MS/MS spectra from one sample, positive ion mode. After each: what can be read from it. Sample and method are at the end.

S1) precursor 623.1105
341.064 6
325.059 3
324.056 15
323.052 100
313.144 4
301.070 8 C16H13O6+
177.112 4
146.093 4
144.076 2
133.085 10
124.079 8
102.066 9
Composition C32H24NaO12+; not identified further. Estimated probability 0.96. RT = 7.9 min

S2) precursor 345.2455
345.248 100 C16H33N4O4+ precursor
343.282 7
327.240 7 C16H31N4O3+
311.211 6
310.211 22 C16H28N3O3+
286.199 9 C15H28NO4+
269.191 6
268.190 24 C15H26NO3+
224.198 8 C14H26NO+
215.082 7
201.100 6
200.102 6 C8H14N3O3+
184.071 8 C7H10N3O3+
175.119 55 C6H15N4O2+
158.093 66
157.107 6 C6H13N4O+
149.070 7 C8H9N2O+
146.056 7 C4H8N3O3+
142.121 6 C8H16NO+
141.063 6 C6H9N2O2+
130.096 11 C5H12N3O+
123.115 6 C9H15+
116.070 38 C5H10NO2+
115.086 30 C5H11N2O+
114.101 12 C5H12N3+
112.085 38 C5H10N3+
104.048 6 C7H6N+
100.111 6 C6H14N+
Ion C16H33N4O4+, likely [M+H]+ of C16H32N4O4; structure open. Class: Carboxylic acids and derivatives. Estimated probability 0.95. RT = 6.0 min.
Chance of each structure for C16H32N4O4 [M+H]+: CCCCCCCC(O)CC(=O)NC(CCCNC(=N)N)C(=O)O (in silico) 21%; not listed 79%

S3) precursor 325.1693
325.172 78 C14H26N2NaO5+ precursor
322.175 2
309.150 7
308.147 37 C14H23NNaO5+
307.163 3
303.055 3
297.151 2
279.138 5
237.163 3
236.161 10
211.130 8
197.088 2
187.039 5
180.025 4 C6H7NNaO4+
169.030 9
156.045 5
155.042 83 C4H8N2NaO3+
152.946 4
138.014 6 C4H5NNaO3+
135.115 10
127.016 5
120.079 3
109.100 3
109.037 6 C3H6N2NaO+
102.054 85 C4H8NO2+
98.983 100
97.990 6
97.062 3
Ion C14H26N2NaO5+, likely [M+Na]+ of C14H26N2O5; structure open. Estimated probability 0.93. RT = 6.5 min.
Chance of each structure for C14H26N2O5 [M+Na]+: 3-hydroxydecanoyl asparagine, CCCCCCCC(O)CC(=O)NC(CC(N)=O)C(=O)O (in silico) 15%; not listed 85%

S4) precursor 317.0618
317.066 45 C16H13O7+ precursor
304.048 3
303.045 15
302.042 100
301.034 4
274.047 9
273.038 6 C14H9O6+
272.032 9
259.024 4
245.043 2
244.037 6
216.042 5
200.046 3
152.010 2
Composition C16H13O7+; not identified further. Estimated probability 1.00. RT = 7.2 min

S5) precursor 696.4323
696.439 17 C30H66NO16+ precursor
681.415 7
680.405 8 C29H62NO16+
679.411 14 C30H63O16+
623.661 4
413.266 7
369.100 4 C13H21O12+
353.218 7
348.072 7
312.166 4 C12H26NO8+
309.189 8 C14H29O7+
303.099 4 C20H15O3+
274.132 4
227.122 4
221.139 17 C10H21O5+
209.094 7 C15H13O+
193.098 4 C15H13+
177.111 33
175.096 8 C8H15O4+
136.061 13
134.087 4
133.085 100
129.101 6
126.054 6
113.059 7 C6H9O2+
104.051 4
103.039 4 C4H7O3+
98.029 4
[M+NH4]+ of C30H62O16: HO-PEG15-OH, OCCOCCOCCOCCOCCOCCOCCOCCOCCOCCOCCOCCOCCOCCOCCO. Estimated probability 0.92. RT = 5.3 min.
Chance of each structure for C30H62O16 [M+NH4]+: HO-PEG15-OH, OCCOCCOCCOCCOCCOCCOCCOCCOCCOCCOCCOCCOCCOCCOCCO 92%; not listed 8%

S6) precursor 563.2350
560.140 3
437.235 3
273.169 3
265.164 3
232.127 3
221.138 10
210.117 3
190.120 6 C12H16NO+
188.103 7
178.115 3
177.112 30
175.094 3
168.106 8
166.089 12
157.122 4 C9H17O2+
155.098 15
146.093 26
144.076 14
134.089 6
133.085 100
131.069 9 C6H11O3+
124.080 60
117.090 12 C6H13O2+
115.075 4
113.059 4
111.071 7 C3H9F2N2+
102.066 71
99.079 6 C6H11O+
Formula only (level 4): C32H32F2N2O5, [M+H]+. RT = 8.5 min

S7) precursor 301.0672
301.071 69 C16H13O6+ precursor
287.050 6
286.047 29
285.039 2
269.042 5
268.037 22
257.044 8 C14H9O5+
256.036 3
254.021 3
243.029 3
241.046 11
240.042 52
228.041 2
215.034 4
213.051 16
212.047 100
199.039 2
185.055 9
184.052 60
170.036 2
156.056 5
155.049 3
128.061 7
121.028 2
Composition C16H13O6+; not identified further. Estimated probability 0.91. RT = 9.1 min

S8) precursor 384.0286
384.034 10 C14H14N3O6S2+ precursor
367.003 5 C14H11N2O6S2+
340.023 12
339.030 21
338.026 100 C13H12N3O4S2+
305.046 10
294.033 3
292.022 6 C12H10N3O2S2+
288.044 6
266.004 3
261.057 8
260.049 8
259.040 4
248.046 4
247.040 6 C13H11O3S+
246.033 14
234.032 7 C10H8N3O2S+
233.039 3
231.022 3
191.979 3
161.034 4
150.058 4
147.113 3
136.974 6
135.056 3
133.031 3
120.079 5 C8H10N+
98.058 3
Ion C14H14N3O6S2+, likely [M+H]+ of C14H13N3O6S2; structure open. Estimated probability 0.94. RT = 3.9 min

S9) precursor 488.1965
488.198 52 C22H31N3NaO8+ precursor
460.194 10
459.191 10
413.185 10
408.167 10
390.156 41 C20H24NO7+
385.194 9
372.143 22
349.204 66
293.178 9
275.167 28
233.117 22 C14H17O3+
232.133 33 C14H18NO2+
226.106 14
221.139 12 C10H21O5+
216.111 13
215.106 92 C14H15O2+
177.112 35
159.044 27 C10H7O2+
155.098 19
155.047 9
146.094 19
133.085 100
124.080 73
111.116 13 C8H15+
111.071 10
102.067 90 C3H8N3O+
97.099 20 C7H13+
Composition C22H31N3NaO8+; not identified further. Another ion of the same compound would help confirm this. Estimated probability 0.91. RT = 6.5 min

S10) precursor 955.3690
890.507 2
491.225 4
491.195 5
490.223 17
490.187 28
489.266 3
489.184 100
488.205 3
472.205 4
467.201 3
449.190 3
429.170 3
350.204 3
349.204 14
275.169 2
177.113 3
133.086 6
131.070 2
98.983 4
Ion C44H60N4NaO18+, likely [2M+Na]+ of C22H30N2O9; structure open. Another ion of the same compound would help confirm this. Estimated probability 0.90. RT = 6.7 min

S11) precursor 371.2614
371.265 100 C18H35N4O4+ precursor
354.240 3 C18H32N3O4+
353.255 4 C18H33N4O3+
336.228 11 C18H30N3O3+
312.217 3 C17H30NO4+
294.206 9 C17H28NO3+
293.222 2 C17H29N2O2+
250.215 2 C16H28NO+
217.130 5
196.169 2 C12H22NO+
184.072 5 C7H10N3O3+
179.143 4 C12H19O+
176.122 2
175.119 33 C6H15N4O2+
161.133 3 C12H17+
158.092 38 C6H12N3O2+
137.132 3 C10H17+
133.098 3
130.097 7 C5H12N3O+
116.070 38 C5H10NO2+
115.086 14 C5H11N2O+
114.101 5 C5H12N3+
114.054 3
113.070 4 C5H9N2O+
112.086 17 C5H10N3+
109.099 3 C8H13+
97.074 3 C5H9N2+
95.084 12 C7H11+
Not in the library, but it fragments like 3-hydroxydecanoyl arginine (CCCCCCCC(O)CC(=O)NC(=N)NCCCC(N)C(=O)O) offset by +26.0157 = +C2H2. Ion C18H35N4O4+, neutral C18H34N4O4. Probably C2H2 more (two carbons and a double bond); the site is not known. The link is tentative. RT = 6.8 min

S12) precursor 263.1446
227.128 2
159.092 2
146.059 8
135.100 4
131.048 3
130.063 8
129.054 24 C6H9O3+
128.048 3
126.103 3
117.090 8 C6H13O2+
115.086 3
112.085 3
112.047 2
111.043 65 C6H7O2+
103.053 3
102.063 4
101.058 100 C5H9O2+
99.079 10 C6H11O+
Ion C12H23O6+, likely [M+H]+ of C12H22O6; structure open. Estimated probability 0.92. RT = 4.7 min.
Chance of each structure for C12H22O6 [M+H]+: 6-[2,2-bis(hydroxymethyl)butoxy]-6-oxohexanoic acid, CCC(CO)(CO)COC(=O)CCCCC(=O)O 13%; not listed 87%

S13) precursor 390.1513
372.144 11 C20H22NO6+
251.148 6
250.144 36 C14H20NO3+
233.135 11
233.118 21 C14H17O3+
232.133 53 C14H18NO2+
216.110 14
215.107 100 C14H15O2+
208.097 12 C11H14NO3+
197.096 8 C14H13O+
190.086 5 C11H12NO2+
187.112 3
180.102 7 C10H14NO2+
177.055 8 C10H9O3+
176.071 5 C10H10NO2+
173.060 10 C11H9O2+
160.048 7
159.044 71 C10H7O2+
151.037 5 C8H7O3+
149.059 11 C9H9O2+
145.064 5 C10H9O+
140.033 18 C6H6NO3+
136.974 7
133.064 6 C9H9O+
131.049 8 C9H7O+
124.011 5
123.007 96
103.053 4
Ion C20H24NO7+, likely [M+H]+ of C20H23NO7; structure open. Estimated probability 0.98. RT = 7.4 min.
Chance of each structure for C20H23NO7 [M+H]+: AI-77-F, CC(C)CC(NC(=O)C(O)C1C=CC(=O)O1)C1Cc2cccc(O)c2C(=O)O1 24%; CC(C)CC(NC(=O)C=C1C=CC(=O)O1)C(O)Cc1cccc(O)c1C(=O)O (in silico) 3%; not listed 73%

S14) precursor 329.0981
329.102 84 C18H17O6+ precursor
314.078 4
313.071 3 C17H13O6+
301.061 3
300.058 16
299.055 100 C16H11O6+
297.074 3
297.039 7
296.068 10
295.060 4 C17H11O5+
286.080 5
285.076 26 C16H13O5+
281.045 9 C16H9O5+
278.058 8
271.060 11 C15H11O5+
270.052 7
269.045 4 C15H9O5+
268.072 5
267.065 14 C16H11O4+
266.057 5
256.037 18
253.049 6 C15H9O4+
250.063 6
239.069 4 C15H11O3+
238.062 4
228.042 4
225.055 5 C14H9O3+
210.067 4
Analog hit: Kanakugiol | COc1c(O)c(C(=O)C=Cc2ccccc2)c(OC)c(OC)c1OC | [M+H-H2O]+ | delta +1.9793 | +O -CH2. That gives C18H17O6+. The formula is firmer than the structure. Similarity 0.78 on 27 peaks. RT = 7.7 min

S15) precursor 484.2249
466.219 16 C22H32N3O8+
450.196 18
449.192 100 C22H29N2O8+
448.207 9 C22H30N3O7+
431.182 6 C22H27N2O7+
407.181 11 C20H27N2O7+
390.155 19 C20H24NO7+
389.172 11 C20H25N2O6+
372.147 13
371.160 33 C20H23N2O5+
285.145 6
251.148 8
250.144 50 C14H20NO3+
233.118 25
232.134 48 C14H18NO2+
217.082 19
216.110 10
215.107 79 C14H15O2+
197.097 6 C14H13O+
177.055 6 C10H9O3+
172.060 7 C7H10NO4+
159.044 27 C10H7O2+
158.044 8 C6H8NO4+
149.059 6 C9H9O2+
140.034 11 C6H6NO3+
123.007 9
122.023 6 C6H4NO2+
97.027 9 C5H5O2+
Ion C22H34N3O9+, likely [M+NH4]+ of C22H30N2O9; structure open. Estimated probability 0.92. RT = 5.3 min

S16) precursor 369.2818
369.286 100 C19H37N4O3+ precursor
353.266 4
352.259 13 C19H34N3O3+
351.276 4 C19H35N4O2+
310.236 15 C18H32NO3+
309.251 4 C18H33N2O2+
301.072 8
266.245 4 C17H32NO+
199.011 4
177.164 4 C13H21+
176.122 3
175.119 39 C6H15N4O2+
158.093 45
157.108 3 C6H13N4O+
141.066 4 C6H9N2O2+
135.116 3 C10H15+
133.097 4
130.096 11 C5H12N3O+
121.101 10 C9H13+
116.070 34 C5H10NO2+
115.086 14 C5H11N2O+
114.102 12 C5H12N3+
113.070 3 C5H9N2O+
112.086 17 C5H10N3+
109.099 3
107.083 4 C8H11+
106.065 4
95.084 4 C7H11+
Level 3: related to FA 17:1 amide of arginine, with -C4H8 (-56.0626 Da). Ion C19H37N4O3+, neutral C19H36N4O3. Suggests C4H8 fewer (shorter chain). The link is tentative. RT = 8.0 min

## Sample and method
Organism: Photorhabdus or Xenorhabdus
Mass spectrometer: impact
Study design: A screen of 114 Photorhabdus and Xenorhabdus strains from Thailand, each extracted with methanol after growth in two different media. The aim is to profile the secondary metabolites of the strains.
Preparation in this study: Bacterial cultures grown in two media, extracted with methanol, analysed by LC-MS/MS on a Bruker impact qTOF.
Method: Bruker impact qTOF LC-MS/MS
Material: bacterial culture extract
Extract: methanol
Study: PhotoXeno Thai screen
Tags: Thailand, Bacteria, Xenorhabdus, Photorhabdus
